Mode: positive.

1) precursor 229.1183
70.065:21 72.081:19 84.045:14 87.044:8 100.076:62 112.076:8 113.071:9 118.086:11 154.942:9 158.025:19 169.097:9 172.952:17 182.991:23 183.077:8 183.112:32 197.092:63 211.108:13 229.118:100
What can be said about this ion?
Ion formula C10H17N2O4+; adduct and structure open. Class: Carboxylic acids and derivatives. Retention time: 0.4 min.
Peak formulas, by exact mass: 70.065 = C4H8N+ (C6H9NO4 lost); 72.081 = C4H10N+ (C6H7NO4 lost); 84.045 = C4H6NO+ (C6H11NO3 lost); 87.044 = C4H7O2+ (C6H10N2O2 lost); 100.076 = C5H10NO+ (C5H7NO3 lost); 112.076 = C6H10NO+ (C4H7NO3 lost); 113.071 = C5H9N2O+ (C5H8O3 lost); 118.086 = C5H12NO2+ (C5H5NO2 lost); 169.097 = C8H13N2O2+ (C2H4O2 lost); 183.077 = C8H11N2O3+ (C2H6O lost); 183.112 = C9H15N2O2+ (CH2O2 lost); 197.092 = C9H13N2O3+ (CH4O lost); 211.108 = C10H15N2O3+ (H2O lost); 229.118 = C10H17N2O4+ (precursor)

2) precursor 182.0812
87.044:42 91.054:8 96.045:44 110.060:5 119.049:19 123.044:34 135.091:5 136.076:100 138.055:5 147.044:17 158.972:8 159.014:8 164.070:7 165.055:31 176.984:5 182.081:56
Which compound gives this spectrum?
[M+H]+ of C9H11NO3. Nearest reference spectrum Tyrosine, c1cc(O)ccc1CC(N)C(=O)O; the fit is partial, so an isomer is as likely. (Organic acids and derivatives > Carboxylic acids and derivatives). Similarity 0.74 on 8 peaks. Retention time: 0.4 min.
Peak formulas, by exact mass: 91.054 = C7H7+ (C2H5NO3 lost); 119.049 = C8H7O+ (CH5NO2 lost); 123.044 = C7H7O2+ (C2H5NO lost); 136.076 = C8H10NO+ (CH2O2 lost); 147.044 = C9H7O2+ (H2O + NH3 lost); 165.055 = C9H9O3+ (NH3 lost); 182.081 = C9H12NO3+ (precursor)

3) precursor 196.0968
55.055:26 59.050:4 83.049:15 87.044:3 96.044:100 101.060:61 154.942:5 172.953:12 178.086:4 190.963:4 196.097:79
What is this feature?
Ion formula C10H14NO3+; adduct and structure open. Retention time: 0.4 min.
Ranked candidates for C10H13NO3 [M+H]+: 0.07 5-(4-oxo-1-pyridinyl)pentanoic acid, O=C(O)CCCCn1ccc(=O)cc1; 0.03 O=C([O-])CCCC[n+]1cccc(O)c1 (in silico); 0.90 none of these
Peak formulas, by exact mass: 55.055 = C4H7+ (C6H7NO3 lost); 59.050 = C3H7O+ (C7H7NO2 lost); 83.049 = C5H7O+ (C5H7NO2 lost); 96.044 = C5H6NO+ (C5H8O2 lost); 101.060 = C5H9O2+ (C5H5NO lost); 196.097 = C10H14NO3+ (precursor)

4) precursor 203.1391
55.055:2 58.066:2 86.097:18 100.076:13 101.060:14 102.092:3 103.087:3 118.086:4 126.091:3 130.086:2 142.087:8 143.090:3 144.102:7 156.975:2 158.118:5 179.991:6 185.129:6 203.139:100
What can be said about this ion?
Ion formula C9H19N2O3+; adduct and structure open. Retention time: 0.4 min.
Peak formulas, by exact mass: 55.055 = C4H7+ (C5H12N2O3 lost); 58.066 = C3H8N+ (C6H11NO3 lost); 86.097 = C5H12N+ (C4H7NO3 lost); 100.076 = C5H10NO+ (C4H9NO2 lost); 101.060 = C5H9O2+ (C4H10N2O lost); 102.092 = C5H12NO+ (C4H7NO2 lost); 103.087 = C4H11N2O+ (C5H8O2 lost); 118.086 = C5H12NO2+ (C4H7NO lost); 126.091 = C7H12NO+ (C2H7NO2 lost); 130.086 = C6H12NO2+ (C3H7NO lost); 142.087 = C7H12NO2+ (C2H7NO lost); 144.102 = C7H14NO2+ (C2H5NO lost); 158.118 = C8H16NO2+ (CH3NO lost); 185.129 = C9H17N2O2+ (H2O lost); 203.139 = C9H19N2O3+ (precursor)

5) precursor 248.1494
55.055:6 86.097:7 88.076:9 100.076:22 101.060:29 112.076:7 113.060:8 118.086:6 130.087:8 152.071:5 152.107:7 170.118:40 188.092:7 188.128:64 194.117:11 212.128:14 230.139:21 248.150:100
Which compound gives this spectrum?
Likely formula C11H21NO5 ([M+H]+, ion C11H22NO5+). Retention time: 0.4 min.
Peak formulas, by exact mass: 55.055 = C4H7+ (C7H15NO5 lost); 86.097 = C5H12N+ (C6H10O5 lost); 88.076 = C4H10NO+ (C7H12O4 lost); 100.076 = C5H10NO+ (C6H12O4 lost); 101.060 = C5H9O2+ (C6H13NO3 lost); 112.076 = C6H10NO+ (C5H12O4 lost); 113.060 = C6H9O2+ (C5H13NO3 lost); 118.086 = C5H12NO2+ (C6H10O3 lost); 130.087 = C6H12NO2+ (C5H10O3 lost); 152.071 = C8H10NO2+ (C3H12O3 lost); 152.107 = C9H14NO+ (C2H8O4 lost); 170.118 = C9H16NO2+ (C2H6O3 lost); 188.092 = C8H14NO4+ (C3H8O lost); 188.128 = C9H18NO3+ (C2H4O2 lost); 194.117 = C11H16NO2+ (3 H2O lost); 212.128 = C11H18NO3+ (2 H2O lost); 230.139 = C11H20NO4+ (H2O lost); 248.150 = C11H22NO5+ (precursor)

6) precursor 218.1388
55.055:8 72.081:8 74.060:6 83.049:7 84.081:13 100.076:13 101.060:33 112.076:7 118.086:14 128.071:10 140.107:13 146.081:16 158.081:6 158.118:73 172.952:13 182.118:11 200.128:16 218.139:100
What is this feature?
Ion formula C10H20NO4+; adduct and structure open. Retention time: 0.4 min.
Peak formulas, by exact mass: 55.055 = C4H7+ (C6H13NO4 lost); 72.081 = C4H10N+ (C6H10O4 lost); 74.060 = C3H8NO+ (C7H12O3 lost); 83.049 = C5H7O+ (C5H13NO3 lost); 84.081 = C5H10N+ (C5H10O4 lost); 100.076 = C5H10NO+ (C5H10O3 lost); 101.060 = C5H9O2+ (C5H11NO2 lost); 112.076 = C6H10NO+ (C4H10O3 lost); 118.086 = C5H12NO2+ (C5H8O2 lost); 128.071 = C6H10NO2+ (C4H10O2 lost); 140.107 = C8H14NO+ (C2H6O3 lost); 146.081 = C6H12NO3+ (C4H8O lost); 158.081 = C7H12NO3+ (C3H8O lost); 158.118 = C8H16NO2+ (C2H4O2 lost); 182.118 = C10H16NO2+ (2 H2O lost); 200.128 = C10H18NO3+ (H2O lost); 218.139 = C10H20NO4+ (precursor)

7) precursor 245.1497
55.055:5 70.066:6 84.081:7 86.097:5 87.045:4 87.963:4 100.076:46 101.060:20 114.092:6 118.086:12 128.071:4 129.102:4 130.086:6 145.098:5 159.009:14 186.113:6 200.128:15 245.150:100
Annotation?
Ion formula C11H21N2O4+; adduct and structure open. Class: Carboxylic acids and derivatives. Retention time: 0.5 min.
Peak formulas, by exact mass: 55.055 = C4H7+ (C7H14N2O4 lost); 70.066 = C4H8N+ (C7H13NO4 lost); 84.081 = C5H10N+ (C6H11NO4 lost); 86.097 = C5H12N+ (C6H9NO4 lost); 87.045 = C4H7O2+ (C7H14N2O2 lost); 100.076 = C5H10NO+ (C6H11NO3 lost); 101.060 = C5H9O2+ (C6H12N2O2 lost); 114.092 = C6H12NO+ (C5H9NO3 lost); 118.086 = C5H12NO2+ (C6H9NO2 lost); 128.071 = C6H10NO2+ (C5H11NO2 lost); 129.102 = C6H13N2O+ (C5H8O3 lost); 130.086 = C6H12NO2+ (C5H9NO2 lost); 145.098 = C6H13N2O2+ (C5H8O2 lost); 186.113 = C9H16NO3+ (C2H5NO lost); 200.128 = C10H18NO3+ (CH3NO lost); 245.150 = C11H21N2O4+ (precursor)

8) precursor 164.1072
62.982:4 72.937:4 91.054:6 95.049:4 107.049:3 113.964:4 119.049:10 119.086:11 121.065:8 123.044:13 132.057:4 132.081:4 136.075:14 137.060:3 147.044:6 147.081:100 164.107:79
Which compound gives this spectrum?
Ion formula C10H14NO+; adduct and structure open. Retention time: 0.5 min.
Peak formulas, by exact mass: 91.054 = C7H7+ (C3H7NO lost); 119.049 = C8H7O+ (C2H7N lost); 119.086 = C9H11+ (CH3NO lost); 121.065 = C8H9O+ (C2H5N lost); 132.081 = C9H10N+ (CH4O lost); 136.075 = C8H10NO+ (C2H4 lost); 147.081 = C10H11O+ (NH3 lost); 164.107 = C10H14NO+ (precursor)

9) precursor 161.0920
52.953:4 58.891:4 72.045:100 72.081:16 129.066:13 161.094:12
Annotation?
Likely formula C6H12N2O3 ([M+H]+, ion C6H13N2O3+). Retention time: 0.5 min.
Ranked candidates for C6H12N2O3 [M+H]+: 0.37 Aviglycine, NCCOC=CC(N)C(=O)O; 0.63 none of these
Peak formulas, by exact mass: 72.045 = C3H6NO+ (C3H7NO2 lost); 72.081 = C4H10N+ (C2H3NO3 lost); 129.066 = C5H9N2O2+ (CH4O lost); 161.094 = C6H13N2O3+ (precursor)

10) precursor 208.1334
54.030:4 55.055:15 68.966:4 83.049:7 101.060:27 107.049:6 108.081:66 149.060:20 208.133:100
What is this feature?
Ion formula C12H18NO2+; adduct and structure open. Retention time: 0.5 min.
Peak formulas, by exact mass: 55.055 = C4H7+ (C8H11NO2 lost); 83.049 = C5H7O+ (C7H11NO lost); 101.060 = C5H9O2+ (C7H9N lost); 107.049 = C7H7O+ (C5H11NO lost); 108.081 = C7H10N+ (C5H8O2 lost); 149.060 = C9H9O2+ (C3H9N lost); 208.133 = C12H18NO2+ (precursor)

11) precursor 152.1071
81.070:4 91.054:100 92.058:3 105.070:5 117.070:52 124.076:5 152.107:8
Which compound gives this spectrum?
Ion formula C9H14NO+; adduct and structure open. Class: Benzene and substituted derivatives. Retention time: 0.6 min.
Peak formulas, by exact mass: 81.070 = C6H9+ (C3H5NO lost); 91.054 = C7H7+ (C2H7NO lost); 105.070 = C8H9+ (CH5NO lost); 117.070 = C9H9+ (H2O + NH3 lost); 124.076 = C7H10NO+ (C2H4 lost); 152.107 = C9H14NO+ (precursor)

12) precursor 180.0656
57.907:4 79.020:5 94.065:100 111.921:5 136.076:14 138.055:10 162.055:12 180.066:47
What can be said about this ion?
4-Acetamidobenzoic acid, CC(=O)Nc1ccc(C(=O)O)cc1; C9H9NO3, [M+H]+. No standard was run. Class: Benzene and substituted derivatives. Retention time: 2.0 min.
Ranked candidates for C9H9NO3 [M+H]+: 0.91 4-Acetamidobenzoic acid, CC(=O)Nc1ccc(C(=O)O)cc1; 0.09 none of these
Peak formulas, by exact mass: 94.065 = C6H8N+ (C3H2O3 lost); 136.076 = C8H10NO+ (CO2 lost); 138.055 = C7H8NO2+ (C2H2O lost); 162.055 = C9H8NO2+ (H2O lost); 180.066 = C9H10NO3+ (precursor)

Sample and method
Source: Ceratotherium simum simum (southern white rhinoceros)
Instrument: Q Exactive
Sample: latitude and longitude as deposited: 32.88 N, 117.23 W; material: feces; extract: methanol-water (1:1); setting: zoo; method: C18 reverse phase, positive ESI, Q Exactive; sex: female; health: healthy
Dataset: SD Zoo - Rhino fecal samples 2019
